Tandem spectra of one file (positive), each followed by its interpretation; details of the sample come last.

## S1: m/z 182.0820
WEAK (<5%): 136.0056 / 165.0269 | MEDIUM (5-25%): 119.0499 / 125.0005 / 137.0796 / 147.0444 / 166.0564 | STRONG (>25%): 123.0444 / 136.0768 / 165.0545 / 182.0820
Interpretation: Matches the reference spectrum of Tyrosine. Formula C9H11NO3, ion [M+H]+, structure NC(Cc1ccc(O)cc1)C(=O)O. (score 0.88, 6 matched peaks). Observed at 0.3 min.
Peaks: 119.0499: C8H7O+ loss of CH5NO2; 123.0444: C7H7O2+ loss of C2H5NO; 147.0444: C9H7O2+ loss of H2O + NH3; 165.0545: C9H9O3+ loss of NH3; 182.0820: C9H12NO3+ (precursor)

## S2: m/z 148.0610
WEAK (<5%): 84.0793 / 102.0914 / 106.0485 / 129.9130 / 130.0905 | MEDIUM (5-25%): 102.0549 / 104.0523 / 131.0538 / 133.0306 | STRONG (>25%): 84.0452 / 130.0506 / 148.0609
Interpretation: [M+H]+ of C5H9NO4: glutamic acid, NC(CCC(=O)O)C(=O)O. Confidence 0.93. Observed at 0.3 min.
Peaks: 84.0452: C4H6NO+ loss of CH2O2 + H2O; 102.0549: C4H8NO2+ loss of CH2O2; 106.0485: C3H8NO3+ loss of C2H2O; 130.0506: C5H8NO3+ loss of H2O; 148.0609: C5H10NO4+ (precursor)
Ranked candidates for C5H9NO4 [M+H]+: glutamic acid, NC(CCC(=O)O)C(=O)O (0.93); none of these (0.07)

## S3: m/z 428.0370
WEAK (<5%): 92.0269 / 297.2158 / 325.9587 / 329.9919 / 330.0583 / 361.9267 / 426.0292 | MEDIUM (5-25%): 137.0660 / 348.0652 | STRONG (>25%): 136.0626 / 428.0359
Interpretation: Adenosine 5'-diphosphate, Nc1ncnc2c1ncn2C1OC(COP(=O)(O)OP(=O)(O)O)C(O)C1O or a close isomer (C10H15N5O10P2, [M+H]+). Confidence 0.93. Observed at 0.5 min.
Peaks: 330.0583: C10H13N5O6P+ loss of H3PO4
Ranked candidates for C10H15N5O10P2 [M+H]+: Adenosine 5'-diphosphate, Nc1ncnc2c1ncn2C1OC(COP(=O)(O)OP(=O)(O)O)C(O)C1O (0.44); Adenosine 3',5'-diphosphate, Nc1ncnc2c1ncn2C1OC(COP(=O)(O)O)C(OP(=O)(O)O)C1O (0.13); adenosine-2'-5'-diphosphate, Nc1ncnc2c1ncn2C1OC(COP(=O)(O)O)C(O)C1OP(=O)(O)O (0.04); Nc1ncnc2c1ncn2C1OC(COP(=O)(O)O)C(O)(P(=O)(O)O)C1O (0.04); N=c1ncn(P(=O)(O)O)c2c1ncn2C1OC(COP(=O)(O)O)C(O)C1O (0.04); none of these (0.31)

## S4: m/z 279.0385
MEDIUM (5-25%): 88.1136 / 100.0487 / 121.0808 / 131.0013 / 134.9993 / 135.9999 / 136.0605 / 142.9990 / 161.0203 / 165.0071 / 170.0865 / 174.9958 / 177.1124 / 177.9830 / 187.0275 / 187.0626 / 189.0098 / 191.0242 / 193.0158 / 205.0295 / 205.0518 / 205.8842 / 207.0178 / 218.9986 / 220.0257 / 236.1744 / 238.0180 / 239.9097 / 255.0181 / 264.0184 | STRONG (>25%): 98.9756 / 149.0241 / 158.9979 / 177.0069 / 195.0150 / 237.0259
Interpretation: No confident match or formula. Observed at 0.8 min.

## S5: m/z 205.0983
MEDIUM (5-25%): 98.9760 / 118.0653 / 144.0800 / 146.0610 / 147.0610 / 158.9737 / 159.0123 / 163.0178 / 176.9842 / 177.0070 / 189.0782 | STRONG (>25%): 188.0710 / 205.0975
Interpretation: Ion C11H13N2O2+, likely [M+H]+ of C11H12N2O2; structure open. Confidence 0.93. Observed at 2.9 min.
Peaks: 118.0653: C8H8N+ loss of C3H5NO2; 144.0800: C10H10N+ loss of CH3NO2; 188.0710: C11H10NO2+ loss of NH3; 205.0975: C11H13N2O2+ (precursor)
Ranked candidates for C11H12N2O2 [M+H]+: 2-(1H-indol-3-ylmethylamino)acetic acid, O=C(O)CNCc1c[nH]c2ccccc12 (0.43); Tryptophan, NC(Cc1c[nH]c2ccccc12)C(=O)O (0.09); none of these (0.48)

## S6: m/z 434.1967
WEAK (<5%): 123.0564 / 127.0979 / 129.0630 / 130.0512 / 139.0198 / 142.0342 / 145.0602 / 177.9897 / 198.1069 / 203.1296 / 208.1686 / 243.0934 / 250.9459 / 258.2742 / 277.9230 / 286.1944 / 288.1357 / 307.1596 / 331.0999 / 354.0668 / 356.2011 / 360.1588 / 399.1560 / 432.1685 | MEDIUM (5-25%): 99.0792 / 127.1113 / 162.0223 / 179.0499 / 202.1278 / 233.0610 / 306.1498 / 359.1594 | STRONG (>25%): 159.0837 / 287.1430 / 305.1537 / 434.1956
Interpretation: Ion C18H32N3O7S+, likely [M+H]+ of C18H31N3O7S; structure open. Confidence 0.93. Observed at 4.8 min.
Peaks: 99.0792: C6H11O+; 127.1113: C8H15O+; 142.0342: C2H8NO6+; 145.0602: C5H9N2O3+; 159.0837: C8H15OS+; 162.0223: C5H8NO3S+; 179.0499: C13H7O+; 198.1069: C5H16N3O5+; 208.1686: C13H22NO+; 286.1944: C14H28N3OS+; 287.1430: C13H23N2O3S+; 288.1357: C12H22N3O3S+; 305.1537: C13H25N2O4S+; 306.1498: C17H24NO2S+; 356.2011: C17H30N3O3S+ loss of CH2O4; 360.1588: C15H26N3O5S+ loss of C3H6O2; 399.1560: C18H27N2O6S+ loss of H2O + NH3; 434.1956: C18H32N3O7S+ (precursor)
Ranked candidates for C18H31N3O7S [M+H]+: CCCCCC(=O)CCSCC(NC(=O)CCC(N)C(=O)O)C(=O)NCC(=O)O (in silico) (0.19); none of these (0.81)

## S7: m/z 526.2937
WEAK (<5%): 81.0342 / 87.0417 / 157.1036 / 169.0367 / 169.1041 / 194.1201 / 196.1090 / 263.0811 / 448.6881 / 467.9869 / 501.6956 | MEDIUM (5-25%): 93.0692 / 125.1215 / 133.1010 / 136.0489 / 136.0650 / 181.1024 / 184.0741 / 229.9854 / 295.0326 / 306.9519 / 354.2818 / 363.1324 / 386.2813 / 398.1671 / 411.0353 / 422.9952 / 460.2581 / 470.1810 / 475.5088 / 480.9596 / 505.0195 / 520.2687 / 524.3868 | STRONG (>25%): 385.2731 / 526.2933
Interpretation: Composition C27H45NO7P+; not identified further. Confidence 0.95. Observed at 7.2 min.
Peaks: 81.0342: C5H5O+; 93.0692: C7H9+; 133.1010: C10H13+; 184.0741: C12H10NO+; 196.1090: C7H19NO3P+; 229.9854: C7H5NO6P+; 263.0811: C14H16O3P+; 385.2731: C25H37O3+; 386.2813: C21H41NO3P+; 460.2581: C26H39NO4P+ loss of CH6O3; 526.2933: C27H45NO7P+ (precursor)

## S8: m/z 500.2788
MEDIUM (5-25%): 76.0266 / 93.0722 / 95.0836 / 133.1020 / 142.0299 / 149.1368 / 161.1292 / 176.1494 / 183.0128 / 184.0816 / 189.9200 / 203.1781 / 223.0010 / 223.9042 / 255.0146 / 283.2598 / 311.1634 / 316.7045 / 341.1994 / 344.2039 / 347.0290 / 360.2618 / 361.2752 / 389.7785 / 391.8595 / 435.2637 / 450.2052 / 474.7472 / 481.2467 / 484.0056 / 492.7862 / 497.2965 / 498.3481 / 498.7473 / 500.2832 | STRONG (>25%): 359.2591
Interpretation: Lipid: LPE 20:5 (C25H42NO7P, [M+H]+). Observed at 7.7 min.
Peaks: 203.1781: C15H23+; 359.2591: C23H35O3+; 361.2752: C23H37O3+

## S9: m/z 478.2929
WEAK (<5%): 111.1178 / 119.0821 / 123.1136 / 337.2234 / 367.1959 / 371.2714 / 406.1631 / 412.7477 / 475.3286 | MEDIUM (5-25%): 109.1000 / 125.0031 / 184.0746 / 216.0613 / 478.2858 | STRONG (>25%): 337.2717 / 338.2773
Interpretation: Composition C23H45NO7P+; not identified further. Confidence 0.99. Observed at 8.0 min.
Peaks: 109.1000: C8H13+; 184.0746: C12H10NO+; 216.0613: C5H15NO6P+; 337.2717: C21H37O3+; 371.2714: C21H40O3P+; 478.2858: C23H45NO7P+ (precursor)

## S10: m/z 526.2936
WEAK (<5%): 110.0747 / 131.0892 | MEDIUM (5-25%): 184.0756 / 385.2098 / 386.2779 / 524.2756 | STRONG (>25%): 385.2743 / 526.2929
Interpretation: Composition C27H45NO7P+; not identified further. Confidence 0.95. Observed at 8.1 min.
Peaks: 184.0756: C12H10NO+; 385.2098: C20H34O5P+; 385.2743: C25H37O3+; 526.2929: C27H45NO7P+ (precursor)

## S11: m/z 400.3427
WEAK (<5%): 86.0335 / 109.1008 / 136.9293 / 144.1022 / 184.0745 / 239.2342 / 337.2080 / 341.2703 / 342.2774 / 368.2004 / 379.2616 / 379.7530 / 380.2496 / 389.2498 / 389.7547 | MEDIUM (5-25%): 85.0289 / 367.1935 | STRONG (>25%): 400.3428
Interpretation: acylcarnitine; CAR 16:0; C23H45NO4; [M+H]+. Observed at 8.8 min.
Peaks: 85.0289: C4H5O2+; 109.1008: C8H13+; 144.1022: C7H14NO2+; 400.3428: C23H46NO4+ (precursor)

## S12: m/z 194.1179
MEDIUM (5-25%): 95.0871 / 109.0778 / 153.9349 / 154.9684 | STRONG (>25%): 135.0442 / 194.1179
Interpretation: Composition C11H16NO2+; not identified further. Confidence 0.93. Observed at 9.1 min.
Peaks: 135.0442: C8H7O2+ loss of C3H9N; 194.1179: C11H16NO2+ (precursor)

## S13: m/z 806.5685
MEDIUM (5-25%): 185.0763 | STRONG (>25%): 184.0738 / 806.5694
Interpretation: Lipid: PC 38:6 (C46H80NO8P, [M+H]+). Observed at 9.1 min.

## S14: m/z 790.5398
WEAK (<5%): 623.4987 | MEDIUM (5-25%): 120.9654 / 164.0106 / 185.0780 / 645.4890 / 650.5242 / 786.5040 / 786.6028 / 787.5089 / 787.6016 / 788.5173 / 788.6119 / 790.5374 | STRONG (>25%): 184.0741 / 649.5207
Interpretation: Composition C45H77NO8P+; not identified further. Likely class: Glycerophospholipids. Confidence 1.00. Observed at 9.4 min.
Peaks: 164.0106: C4H7NO4P+; 645.4890: C43H65O4+; 649.5207: C43H69O4+; 790.5374: C45H77NO8P+ (precursor)

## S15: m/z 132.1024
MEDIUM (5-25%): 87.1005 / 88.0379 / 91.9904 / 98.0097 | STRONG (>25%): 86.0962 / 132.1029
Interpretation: Ion C6H14NO2+, likely [M+H]+ of C6H13NO2; structure open. Confidence 0.98. Observed at 9.6 min.
Peaks: 86.0962: C5H12N+ loss of CH2O2; 88.0379: C3H6NO2+ loss of C3H8; 132.1029: C6H14NO2+ (precursor)
Ranked candidates for C6H13NO2 [M+H]+: Leucine, CC(C)CC(N)C(=O)O (0.30); Isoleucine, CCC(C)C(N)C(=O)O (0.03); none of these (0.67)

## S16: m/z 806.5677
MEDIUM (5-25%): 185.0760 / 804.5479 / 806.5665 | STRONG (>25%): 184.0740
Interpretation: Ion C46H81NO8P+, likely [M+H]+ of C46H80NO8P; structure open. Confidence 0.94. Observed at 9.9 min.

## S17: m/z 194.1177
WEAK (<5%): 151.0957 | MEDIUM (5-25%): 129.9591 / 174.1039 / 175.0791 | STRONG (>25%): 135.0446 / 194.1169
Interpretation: Composition C11H16NO2+; not identified further. Confidence 0.98. Observed at 10.0 min.
Peaks: 135.0446: C8H7O2+ loss of C3H9N; 194.1169: C11H16NO2+ (precursor)

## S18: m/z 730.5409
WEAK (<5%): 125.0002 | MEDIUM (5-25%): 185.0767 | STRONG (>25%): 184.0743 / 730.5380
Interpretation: Lipid: PC 32:2 (C40H76NO8P, [M+H]+). Observed at 10.2 min.
Peaks: 125.0002: C2H6O4P+; 184.0743: C12H10NO+; 730.5380: C40H77NO8P+ (precursor)

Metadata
Source: Mus musculus
MS platform: Bruker impact HD (Q-TOF)
Study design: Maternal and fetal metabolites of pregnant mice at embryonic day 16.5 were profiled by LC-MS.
Run details: time: embryonic day 16.5
Data set: Maternal and fetal metabolites GF/SPF E16.5 (mouse)
